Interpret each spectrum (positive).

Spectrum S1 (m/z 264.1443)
200.1280[100.0] (C10H18NO3+ (CH2O2 + H2O lost))
85.0287[65.0] (C4H5O2+)
182.1168[28.8] (C10H16NO2+ (CH6O4 lost))
228.1230[22.7] (C11H18NO4+ (2 H2O lost))
131.0577[21.9]
84.9601[20.3]
262.1634[18.5]
175.0282[13.2]
87.0329[12.4]
129.0228[12.1]
193.0382[10.7]
201.1305[10.2]
144.1018[10.0] (C7H14NO2+)
145.0489[9.5] (C6H9O4+)
144.0662[9.1] (C6H10NO3+)
246.1329[8.6] (C11H20NO5+ (H2O lost))
86.0959[7.2] (C5H12N+)
128.1072[6.0] (C7H14NO+)
185.0808[5.8] (C9H13O4+ (C2H9NO2 lost))
98.0960[5.2] (C6H12N+)
86.0335[5.0]
84.0823[4.9]
147.0325[4.3]
150.0596[4.3]
What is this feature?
[M+H]+ of CAR 4:0;O2, C11H21NO6 (rule-based lipid annotation). RT 0.5 min.

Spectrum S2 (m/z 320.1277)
86.0602[100.0] (C4H8NO+)
143.0816[56.9] (C6H11N2O2+)
150.0591[29.4] (C5H12NO2S+)
189.0685[24.8] (C7H13N2O2S+)
171.0768[20.5] (C7H11N2O3+)
113.0726[12.2]
159.0763[9.4] (C6H11N2O3+)
207.0787[8.9]
133.0303[8.3]
104.0526[8.1] (C4H10NS+)
107.0484[6.6] (C7H7O+)
68.0501[6.0] (C4H6N+)
87.0641[6.0]
144.0844[5.9]
84.0790[5.3]
175.1192[5.2]
320.1238[5.1]
129.1019[5.1] (C6H13N2O+)
160.0455[4.8]
116.0681[4.7]
86.0964[4.6] (C5H12N+)
125.0708[4.3] (C6H9N2O+)
112.0879[4.1] (C5H10N3+)
70.0655[4.0] (C4H8N+)
What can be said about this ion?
C12H22N3O5S+; most likely C12H21N3O5S as [M+H]+. No structure assigned. Likely class: Carboxylic acids and derivatives. (p = 0.97). RT 0.5 min.
Structure candidates for C12H21N3O5S [M+H]+, most likely first: CSCCC(NC(=O)CNC(=O)C1CC(O)CN1)C(=O)O (in silico) 0.21; other 0.79

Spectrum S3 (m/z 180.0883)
180.0888[100.0] (C7H10N5O+ (precursor))
135.0303[76.1] (C5H3N4O+ (C2H7N lost))
110.0349[74.1] (C4H4N3O+ (C3H6N2 lost))
137.0817[22.3] (C6H9N4+ (HNCO lost))
153.0419[20.8]
91.0540[19.4]
165.0641[18.3] (C6H7N5O+•)
163.0616[16.1] (C7H7N4O+ (NH3 lost))
118.0634[14.6]
147.0543[14.6] (C6H5N5+•)
162.0774[14.4] (C7H8N5+ (H2O lost))
143.0721[13.9]
97.9701[11.7]
136.0733[8.0]
134.0620[7.8]
132.0790[7.7]
115.0555[7.4]
106.0646[7.2]
130.0643[6.9]
170.0620[6.8]
136.0354[6.2]
135.0665[6.1] (C6H7N4+ (CH3NO lost))
71.0608[5.9] (C3H7N2+)
119.0489[5.7]
119.0714[5.7]
107.0332[5.5]
117.0576[5.4]
107.0532[5.4]
108.0753[5.3]
110.0702[5.3]
144.0806[5.2]
70.0644[5.2] (C4H8N+)
108.0562[5.1] (C5H6N3+ (C2H4N2O lost))
122.0598[4.9]
108.0448[4.5]
123.0657[4.3] (C5H7N4+ (C2H3NO lost))
What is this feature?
C7H10N5O+; most likely C7H9N5O as [M+H]+. No structure assigned. Likely class: Imidazopyrimidines. (p = 0.95). RT 0.5 min.
Structure candidates for C7H9N5O [M+H]+, most likely first: CN(C)c1nc2nc[nH]c2c(=O)[nH]1 0.52; other 0.48

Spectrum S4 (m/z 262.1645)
85.0286[100.0] (C4H5O2+)
200.1278[31.2] (C10H18NO3+ (C2H6O2 lost))
262.1649[27.8] (C12H24NO5+ (precursor))
145.0493[21.1] (C6H9O4+)
144.1016[18.1] (C7H14NO2+)
228.1219[9.0]
182.1178[8.6] (C10H16NO2+ (C2H8O3 lost))
131.0569[7.3]
175.0276[4.9]
86.0971[4.7] (C5H12N+)
87.0324[4.5]
218.1031[4.4] (C9H16NO5+ (C3H8 lost))
84.0453[4.2] (C4H6NO+)
204.1252[4.1]
Annotation?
Fragments are those of a acylcarnitine. Mass fits CAR 5:0;O, C12H23NO5, as [M+H]+. RT 0.5 min.

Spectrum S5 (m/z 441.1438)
122.0599[100.0] (C7H8NO+)
174.0584[84.8] (C7H12NO2S+)
189.0697[82.1]
179.0814[68.6] (C9H11N2O2+)
128.0531[42.5] (C6H10NS+)
323.1057[38.6] (C15H19N2O4S+)
191.0835[28.7]
206.0924[19.6] (C10H12N3O2+)
160.0427[13.5] (C6H10NO2S+)
163.0864[11.8] (C9H11N2O+)
180.0837[9.4]
146.0633[8.4] (C6H12NOS+)
349.0822[8.4] (C11H17N4O7S+ (C7H8 lost))
100.0397[8.1] (C4H6NO2+)
217.0610[8.0]
175.0597[7.8]
275.0664[7.3]
305.0952[7.2] (C15H17N2O3S+)
190.0732[7.0]
277.1006[6.8] (C14H17N2O2S+)
107.0496[6.8] (C7H7O+)
178.0967[6.6] (C9H12N3O+)
229.0629[6.5]
295.1106[6.2] (C14H19N2O3S+)
324.1079[6.1]
120.0822[5.7]
123.0645[5.2]
138.0544[5.1] (C7H8NO2+)
176.0557[4.6] (C6H10NO5+)
136.0740[4.3]
148.0774[4.2]
218.0634[4.1] (C12H12NOS+)
Identity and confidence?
C18H25N4O7S+; most likely C18H24N4O7S as [M+H]+. No structure assigned. Likely class: Carboxylic acids and derivatives. (p = 0.91). RT 0.7 min.

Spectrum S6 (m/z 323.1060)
189.0694[100.0] (C7H13N2O2S+)
107.0492[55.2] (C7H7O+)
160.0433[15.8] (C6H10NO2S+)
128.0535[11.0] (C6H10NS+)
323.1063[9.8] (C15H19N2O4S+ (precursor))
190.0721[7.8]
143.0640[7.7] (C6H11N2S+)
136.0760[7.2] (C8H10NO+)
133.0291[7.2] (C8H5O2+)
126.0370[7.0] (C6H8NS+)
191.0814[6.7] (C10H11N2O2+)
305.0961[6.6] (C15H17N2O3S+ (H2O lost))
114.0368[6.3] (C5H8NS+)
163.0869[6.2] (C9H11N2O+)
243.1139[5.3] (C14H15N2O2+ (CH4O2S lost))
174.0578[5.1] (C7H12NO2S+)
108.0524[4.3]
Annotation?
Composition C15H19N2O4S+; not identified further. (p = 0.99). RT 0.6 min.

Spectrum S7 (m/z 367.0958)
160.0428[100.0] (C6H10NO2S+)
189.0692[81.8]
114.0375[40.2] (C5H8NS+)
133.0284[28.8] (C8H5O2+)
107.0492[27.1] (C7H7O+)
128.0527[22.4] (C6H10NS+)
174.0572[19.9]
163.0865[13.1] (C9H11N2O+)
191.0803[11.8]
143.0636[9.9] (C6H11N2S+)
243.1131[9.9] (C14H15N2O2+)
217.0617[8.8] (C11H9N2O3+)
183.0588[8.7] (C8H11N2OS+)
148.0751[8.2] (C9H10NO+)
161.0456[8.2]
190.0726[8.1]
134.0597[7.7] (C8H8NO+)
136.0757[7.5] (C8H10NO+)
122.0603[7.2] (C7H8NO+)
146.0603[7.1] (C9H8NO+)
126.0367[7.0] (C6H8NS+)
87.0268[6.8] (C4H7S+)
156.0806[5.4] (C11H10N+)
305.0947[5.3] (C15H17N2O3S+ (CH2O3 lost))
323.1063[5.1] (C15H19N2O4S+ (CO2 lost))
230.0822[4.9] (C13H12NO3+)
100.0401[4.9] (C4H6NO2+)
162.0517[4.6]
235.0726[4.3]
113.0343[4.1] (C4H5N2O2+)
Which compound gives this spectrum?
C16H19N2O6S+; most likely C16H18N2O6S as [M+H]+. No structure assigned. (p = 0.96). RT 0.6 min.

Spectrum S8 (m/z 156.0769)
110.0715[100.0] (C5H8N3+ histidine immonium)
83.0610[55.9] (C4H7N2+ (*Cc1c[nH]cn1))
93.0456[47.8] (C5H5N2+ (CH5NO2 lost))
82.0525[16.1]
95.0598[10.7] (C5H7N2+ (CH3NO2 lost))
111.0728[8.4]
81.0454[6.9] (C4H5N2+ (*Cc1c[nH]cn1))
111.0560[4.9] (C5H7N2O+ (CH3NO lost))
68.9822[4.0]
What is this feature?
Neutral formula C6H9N3O2 ([M+H]+); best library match histidine, SMILES NC(Cc1c[nH]cn1)C(=O)O. RT 0.2 min.

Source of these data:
Organism or sample type: Acinonyx jubatus
Mass spectrometer: maXis
This injection: health: healthy; material: feces; treatment: Special Beef diet
Study: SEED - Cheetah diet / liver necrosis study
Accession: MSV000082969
